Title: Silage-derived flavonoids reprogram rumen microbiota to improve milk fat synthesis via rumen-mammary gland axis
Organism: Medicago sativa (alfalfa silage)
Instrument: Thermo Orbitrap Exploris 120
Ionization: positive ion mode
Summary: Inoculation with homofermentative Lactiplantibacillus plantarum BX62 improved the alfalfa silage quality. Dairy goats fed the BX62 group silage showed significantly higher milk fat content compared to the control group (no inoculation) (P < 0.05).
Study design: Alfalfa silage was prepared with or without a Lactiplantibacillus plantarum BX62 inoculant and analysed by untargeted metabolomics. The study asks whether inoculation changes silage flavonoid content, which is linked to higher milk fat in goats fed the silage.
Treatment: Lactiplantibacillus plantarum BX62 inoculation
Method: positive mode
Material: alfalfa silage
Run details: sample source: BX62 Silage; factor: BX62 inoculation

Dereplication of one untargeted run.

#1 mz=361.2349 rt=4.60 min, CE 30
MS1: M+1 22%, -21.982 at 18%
223.130, 1 C11H20NaO3+ / 263.161, 1 / 279.156, 1 C14H24NaO4+ / 303.193, 1 C17H28NaO3+ / 361.235, 100 C20H34NaO4+ (precursor)
Assignment: Composition C20H34NaO4+; not identified further. (p = 0.91).
Possible structures for C20H34O4 [M+Na]+ (probability): CC(C)CCCOC(=O)C1CCCCC1C(=O)OC1CCCCC1: 0.24; other: 0.76

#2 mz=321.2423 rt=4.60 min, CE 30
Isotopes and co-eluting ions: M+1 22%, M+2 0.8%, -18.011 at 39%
67.054, 15 C5H7+ / 81.070, 33 C6H9+ / 93.070, 17 C7H9+ / 95.086, 23 C7H11+ / 105.070, 19 C8H9+ / 107.086, 21 C8H11+ / 109.101, 14 C8H13+ / 119.086, 20 C9H11+ / 121.101, 17 C9H13+ / 133.101, 27 C10H13+ / 145.101, 14 C11H13+ / 147.117, 16 C11H15+ / 149.096, 14 C10H13O+ / 151.112, 15 C10H15O+ / 219.175, 18 C15H23O+ / 257.191, 16 C18H25O+ / 275.201, 96 C18H27O2+ / 321.242, 100 C20H33O3+ (precursor)
Assignment: Composition C20H33O3+; not identified further. (p = 1.00)

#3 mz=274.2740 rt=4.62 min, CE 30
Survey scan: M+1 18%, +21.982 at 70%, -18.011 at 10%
57.070, 1 C4H9+ / 67.054, 1 C5H7+ / 81.070, 2 C6H9+ / 88.076, 3 / 91.054, 1 / 95.085, 1 C7H11+ / 105.070, 3 / 106.086, 3 / 107.085, 1 C8H11+ / 119.085, 3 / 131.086, 1 / 133.101, 3 / 145.101, 2 / 147.117, 3 / 159.117, 1 / 256.263, 4 C16H34NO+ / 257.190, 2 / 274.274, 100 C16H36NO2+ (precursor)
Assignment: Composition C16H36NO2+; not identified further. Likely class: Fatty Acyls. (p = 0.98)

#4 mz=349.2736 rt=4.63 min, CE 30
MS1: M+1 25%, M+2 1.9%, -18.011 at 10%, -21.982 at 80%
69.070, 2 C5H9+ / 71.086, 3 C5H11+ / 81.070, 3 C6H9+ / 95.086, 3 C7H11+ / 99.080, 2 C6H11O+ / 107.086, 2 C8H11+ / 109.101, 2 C8H13+ / 121.101, 2 C9H13+ / 123.081, 8 C8H11O+ / 133.101, 2 C10H13+ / 179.143, 41 C12H19O+ / 180.146, 3 / 293.211, 14 C18H29O3+ / 303.269, 3 C21H35O+ / 331.264, 13 C22H35O2+ / 332.267, 2 / 349.275, 100 C22H37O3+ (precursor)
Assignment: Composition C22H37O3+; not identified further. (p = 0.99)

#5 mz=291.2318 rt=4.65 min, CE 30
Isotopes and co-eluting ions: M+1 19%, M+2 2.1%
67.054, 19 C5H7+ / 69.070, 10 C5H9+ / 79.054, 24 C6H7+ / 81.070, 33 C6H9+ / 93.070, 51 C7H9+ / 95.086, 26 C7H11+ / 107.086, 40 C8H11+ / 109.101, 14 C8H13+ / 119.086, 11 C9H11+ / 121.101, 52 C9H13+ / 133.101, 13 C10H13+ / 135.117, 68 C10H15+ / 147.117, 12 C11H15+ / 149.133, 43 C11H17+ / 161.133, 11 C12H17+ / 163.148, 13 C12H19+ / 259.206, 13 C18H27O+ / 291.232, 100 C19H31O2+ (precursor)
Assignment: Composition C19H31O2+; not identified further. Likely class: Fatty Acyls. (p = 1.00)
